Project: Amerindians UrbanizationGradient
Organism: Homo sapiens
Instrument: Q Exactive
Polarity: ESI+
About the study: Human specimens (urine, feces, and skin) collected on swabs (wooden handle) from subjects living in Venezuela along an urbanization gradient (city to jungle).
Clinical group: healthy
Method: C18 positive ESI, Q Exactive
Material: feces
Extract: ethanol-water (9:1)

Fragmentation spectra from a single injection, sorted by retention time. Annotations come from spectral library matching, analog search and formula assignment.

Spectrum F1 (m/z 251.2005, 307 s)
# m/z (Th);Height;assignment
57.0704;21;C4H9+ loss of C12H18O2
67.0546;50;C5H7+ loss of C11H20O2
71.0858;34;C5H11+ loss of C11H16O2
81.0700;92;C6H9+ loss of C10H18O2
93.0699;29;C7H9+ loss of C9H18O2
95.0855;100;C7H11+ loss of C9H16O2
99.0805;31;C6H11O+ loss of C10H16O
107.0855;28;C8H11+ loss of C8H16O2
109.1012;51;C8H13+ loss of C8H14O2
121.1012;28;
123.1168;20;C9H15+ loss of C7H12O2
135.1168;30;C10H15+ loss of C6H12O2
141.0909;52;C8H13O2+ loss of C8H14
251.2005;54;precursor
Interpretation: Composition C16H27O2+; not identified further.

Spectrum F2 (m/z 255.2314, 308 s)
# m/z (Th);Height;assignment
55.0548;39;C4H7+
57.0704;100;C4H9+ loss of C12H22O2
69.0702;92;C5H9+ loss of C11H22O2
71.0858;74;C5H11+ loss of C11H20O2
81.0701;70;C6H9+ loss of C10H22O2
83.0857;91;C6H11+ loss of C10H20O2
85.1013;40;C6H13+ loss of C10H18O2
95.0856;57;C7H11+ loss of C9H20O2
97.1012;71;C7H13+ loss of C9H18O2
107.0856;44;C8H11+ loss of C8H20O2
121.1012;61;
135.1168;71;C10H15+ loss of C6H16O2
149.1326;61;
219.2109;74;C16H27+ loss of 2 H2O
Interpretation: Composition C16H31O2+; not identified further. Class: Fatty Acyls.

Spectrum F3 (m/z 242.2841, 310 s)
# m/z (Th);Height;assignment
57.0704;40;C4H9+ loss of C12H27N
59.0497;1;
69.0702;2;C5H9+ loss of C11H27N
71.0859;32;C5H11+ loss of C11H25N
81.0700;1;
83.0857;2;C6H11+ loss of C10H25N
85.1013;20;C6H13+ loss of C10H23N
95.0856;2;
109.1013;1;
242.2843;100;precursor
Interpretation: Composition C16H36N+; not identified further. Class: Organonitrogen compounds.

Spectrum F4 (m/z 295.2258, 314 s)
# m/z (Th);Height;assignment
67.0546;23;C5H7+
71.0858;47;C5H11+
79.0544;23;C6H7+
81.0700;38;C6H9+
93.0699;44;C7H9+
95.0855;31;C7H11+
99.0804;38;C6H11O+ loss of C12H20O2
107.0855;31;C8H11+ loss of C10H20O3
119.0855;15;C9H11+ loss of C9H20O3
121.1011;35;
135.1167;44;C10H15+ loss of C8H16O3
151.1117;19;C10H15O+ loss of C8H16O2
179.1430;100;C12H19O+ loss of C6H12O2
277.2157;37;C18H29O2+ loss of H2O
Interpretation: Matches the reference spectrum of FA 18:3;O: C18H30O3, ion [M+H]+. The places of the oxygens and of any double bond are not determined. Compound class: fatty acid.

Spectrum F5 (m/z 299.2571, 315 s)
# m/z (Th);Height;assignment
55.0548;38;C4H7+
57.0704;41;C4H9+
67.0546;39;C5H7+
69.0702;94;C5H9+
81.0701;82;C6H9+
83.0857;97;C6H11+
95.0856;100;C7H11+
97.1012;95;C7H13+
109.1012;56;C8H13+ loss of C10H22O3
111.1168;42;C8H15+ loss of C10H20O3
121.1012;37;
123.1168;31;C9H15+ loss of C9H20O3
135.1167;31;C10H15+ loss of C8H20O3
263.2367;33;C18H31O+ loss of 2 H2O
Interpretation: Composition C18H35O3+; not identified further.

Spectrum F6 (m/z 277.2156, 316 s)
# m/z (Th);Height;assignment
67.0546;52;C5H7+
69.0702;42;C5H9+
79.0544;50;C6H7+ loss of C12H22O2
81.0336;39;C5H5O+ loss of C13H24O
81.0700;68;C6H9+ loss of C12H20O2
93.0699;88;C7H9+ loss of C11H20O2
95.0491;41;C6H7O+ loss of C12H22O
95.0855;44;C7H11+ loss of C11H18O2
107.0855;58;C8H11+ loss of C10H18O2
121.1012;44;
135.1167;46;C10H15+ loss of C8H14O2
151.1118;57;C10H15O+ loss of C8H14O
179.1430;36;C12H19O+ loss of C6H10O
277.2157;100;precursor
Interpretation: Composition C18H29O2+; not identified further. May be an in-source fragment. Possibly an in-source product of F4.

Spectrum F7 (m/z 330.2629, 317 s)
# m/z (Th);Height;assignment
57.0704;21;C4H9+
69.0702;20;C5H9+
70.0654;17;C4H8N+
71.0858;19;C5H11+
76.0395;84;C2H6NO2+
81.0701;28;C6H9+
83.0857;19;C6H11+
88.0758;94;C4H10NO+
95.0855;29;C7H11+
97.1012;21;C7H13+
106.0863;100;C4H12NO2+
109.1012;19;C8H13+
121.1011;21;
312.2885;67;
Interpretation: Composition C18H36NO4+; not identified further. Class: Carboxylic acids and derivatives.

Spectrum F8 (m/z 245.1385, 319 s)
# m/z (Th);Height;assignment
55.0548;23;C4H7+ loss of C8H14O5
57.0340;14;C3H5O+ loss of C9H16O4
67.0546;16;C5H7+ loss of C7H14O5
81.0701;14;C6H9+ loss of C6H12O5
83.0857;26;C6H11+ loss of C6H10O5
97.1012;84;C7H13+ loss of C5H8O5
107.0856;25;C8H11+ loss of C4H10O5
109.1012;11;C8H13+ loss of C4H8O5
125.0961;100;
135.0803;11;C9H11O+ loss of C3H10O4
135.1167;11;C10H15+ loss of C2H6O5
171.1018;15;C9H15O3+ loss of C3H6O2
189.1121;83;C9H17O4+ loss of C3H4O
245.1373;65;precursor
Interpretation: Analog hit: Diethyl 2-methyl-3-oxosuccinate | CCOC(=O)C(=O)C(C)C(=O)OCC | [M+H]+ | delta +42.0470 | +C3H6. That gives C12H20O5 ([M+H]+). The scaffold is a hypothesis.

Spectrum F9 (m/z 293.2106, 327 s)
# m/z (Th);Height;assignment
67.0546;33;C5H7+
71.0859;55;C5H11+
81.0701;53;C6H9+
93.0700;22;C7H9+
95.0492;55;C6H7O+ loss of C12H22O2
95.0856;60;C7H11+ loss of C11H18O3
99.0805;30;C6H11O+ loss of C12H18O2
107.0856;22;C8H11+ loss of C10H18O3
109.1012;34;C8H13+ loss of C10H16O3
151.1119;90;C10H15O+ loss of C8H14O2
163.1118;25;C11H15O+ loss of C7H14O2
195.1380;72;C12H19O2+ loss of C6H10O
275.2003;28;C18H27O2+ loss of H2O
293.2100;100;precursor
Interpretation: Composition C18H29O3+; not identified further.

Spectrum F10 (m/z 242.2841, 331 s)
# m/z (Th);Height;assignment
57.0704;40;C4H9+ loss of C12H27N
71.0858;31;C5H11+ loss of C11H25N
85.1013;20;C6H13+ loss of C10H23N
242.2842;100;precursor
Interpretation: Composition C16H36N+; not identified further. Class: Organonitrogen compounds.

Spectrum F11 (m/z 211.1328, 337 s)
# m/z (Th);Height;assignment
55.0548;24;C4H7+ loss of C8H12O3
81.0701;17;C6H9+ loss of C6H10O3
85.0649;82;C5H9O+ loss of C7H10O2
95.0856;17;C7H11+ loss of C5H8O3
99.0441;100;C5H7O2+ loss of C7H12O
101.0598;42;C5H9O2+ loss of C7H10O
105.0700;23;C8H9+ loss of C4H10O3
113.0597;54;C6H9O2+ loss of C6H10O
119.0855;19;C9H11+ loss of C3H8O3
133.1012;61;
147.1168;22;C11H15+ loss of CH2O2 + H2O
157.1016;17;C12H13+ loss of 3 H2O
175.1119;35;C12H15O+ loss of 2 H2O
193.1225;27;C12H17O2+ loss of H2O
Interpretation: Composition C12H19O3+; not identified further.

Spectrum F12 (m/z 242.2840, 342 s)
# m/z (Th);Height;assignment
57.0704;38;C4H9+ loss of C12H27N
71.0858;29;C5H11+ loss of C11H25N
85.1013;19;C6H13+ loss of C10H23N
242.2842;100;precursor
Interpretation: Composition C16H36N+; not identified further. Class: Organonitrogen compounds. May be an in-source fragment.

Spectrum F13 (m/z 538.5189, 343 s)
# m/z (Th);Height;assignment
67.0546;3;
81.0700;4;C6H9+
82.0653;8;C5H8N+
93.0699;3;
95.0855;4;C7H11+
208.2060;33;C14H26N+
224.2374;4;C15H30N+
236.2373;44;C16H30N+
252.2684;9;C17H34N+
254.2477;5;C16H32NO+
264.2683;100;C18H34N+
265.2719;4;
282.2784;12;C18H36NO+
520.5087;7;C34H66NO2+ loss of H2O
Interpretation: [M+H]+ of Cer 34:1;O2, C34H67NO3 (rule-based lipid annotation). Only the total of carbons and double bonds is known.

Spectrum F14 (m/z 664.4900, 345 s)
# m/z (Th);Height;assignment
57.0704;36;C4H9+
59.0497;22;C3H7O+
69.0702;26;C5H9+
71.0859;30;C5H11+
81.0701;42;C6H9+
83.0857;22;C6H11+
85.1013;17;C6H13+
87.0442;35;C4H7O2+
95.0856;53;C7H11+
97.1012;19;C7H13+
107.0855;18;C8H11+
109.1011;35;C8H13+
123.1169;17;C9H15+
523.4720;100;C33H63O4+ loss of C2H8NO4P
Interpretation: Fragments are those of a phosphatidylethanolamine. Mass fits PE 30:0, C35H70NO8P, as [M+H]+.

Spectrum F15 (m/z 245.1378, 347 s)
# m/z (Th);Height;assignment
55.0548;16;C4H7+ loss of C8H14O5
57.0340;13;C3H5O+ loss of C9H16O4
67.0546;9;C5H7+ loss of C7H14O5
81.0702;9;C6H9+ loss of C6H12O5
83.0857;23;C6H11+ loss of C6H10O5
97.1013;76;C7H13+ loss of C5H8O5
107.0856;23;C8H11+ loss of C4H10O5
125.0962;100;
135.0805;8;C9H11O+ loss of C3H10O4
153.0912;8;C9H13O2+ loss of C3H8O3
171.1015;16;C9H15O3+ loss of C3H6O2
189.1122;88;C9H17O4+ loss of C3H4O
227.1277;8;
245.1384;78;precursor
Interpretation: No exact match. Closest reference: Diethyl 2-methyl-3-oxosuccinate, CCOC(=O)C(=O)C(C)C(=O)OCC ([M+H]+ 203.0914), shifted by +42.0470 (+C3H6). Ion C12H21O5+, neutral C12H20O5. The link is tentative.

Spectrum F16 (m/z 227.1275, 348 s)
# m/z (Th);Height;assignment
55.0548;11;C4H7+ loss of C8H12O4
67.0547;14;C5H7+ loss of C7H12O4
79.0546;8;C6H7+ loss of C6H12O4
81.0701;8;C6H9+ loss of C6H10O4
83.0858;10;C6H11+ loss of C6H8O4
93.0700;6;C7H9+ loss of C5H10O4
97.1013;33;C7H13+ loss of C5H6O4
107.0856;15;C8H11+ loss of C4H8O4
109.1013;16;C8H13+ loss of C4H6O4
125.0962;48;
135.0805;6;C9H11O+ loss of C3H8O3
171.1019;7;C9H15O3+ loss of C3H4O
189.1122;26;C9H17O4+ loss of C3H2
227.1279;100;precursor
Interpretation: Composition C12H19O4+; not identified further. May be an in-source fragment.

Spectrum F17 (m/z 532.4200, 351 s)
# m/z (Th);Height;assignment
57.0704;40;C4H9+
81.0701;41;C6H9+
95.0855;39;C7H11+
97.1012;62;C7H13+
125.0961;71;
189.1121;55;C9H17O4+
203.1277;35;C10H19O4+
227.1279;100;C12H19O4+
241.1433;70;C13H21O4+
245.1381;63;C12H21O5+
259.1535;40;C13H23O5+
313.2729;52;C19H37O3+
327.2891;83;C20H39O3+
497.3834;95;C29H53O6+ loss of H2O + NH3
Interpretation: Composition C29H58NO7+; not identified further. Class: Glycerolipids.

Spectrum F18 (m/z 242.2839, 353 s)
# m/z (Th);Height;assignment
57.0704;36;C4H9+ loss of C12H27N
71.0858;28;C5H11+ loss of C11H25N
85.1013;17;C6H13+ loss of C10H23N
161.0827;1;
202.1086;2;
242.2842;100;precursor
Interpretation: Composition C16H36N+; not identified further. Class: Organonitrogen compounds.

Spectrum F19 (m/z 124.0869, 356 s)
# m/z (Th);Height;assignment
54.0344;5;C3H4N+ loss of C3H6N2
56.0500;10;C3H6N+ loss of C3H4N2
68.0498;2;C4H6N+ loss of C2H4N2
80.0497;1;
81.0449;25;C4H5N2+ loss of C2H5N
81.0700;2;
82.0527;31;
83.0605;33;C4H7N2+ loss of C2H3N
84.0446;2;
95.0604;3;C5H7N2+ loss of CH3N
96.0683;4;
97.0761;3;C5H9N2+ loss of HCN
107.0603;3;C6H7N2+ loss of NH3
124.0869;100;precursor
Interpretation: Composition C6H10N3+; not identified further.

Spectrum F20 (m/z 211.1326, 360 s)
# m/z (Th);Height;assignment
55.0548;23;C4H7+ loss of C8H12O3
67.0546;12;C5H7+ loss of C7H12O3
83.0493;12;C5H7O+ loss of C7H12O2
85.0649;83;C5H9O+ loss of C7H10O2
99.0441;100;C5H7O2+ loss of C7H12O
101.0597;48;C5H9O2+ loss of C7H10O
105.0699;22;C8H9+ loss of C4H10O3
113.0597;63;C6H9O2+ loss of C6H10O
119.0855;15;C9H11+ loss of C3H8O3
133.1012;66;
147.1169;23;C11H15+ loss of CH2O2 + H2O
157.1013;19;C12H13+ loss of 3 H2O
175.1118;40;C12H15O+ loss of 2 H2O
193.1225;24;C12H17O2+ loss of H2O
Interpretation: Composition C12H19O3+; not identified further.
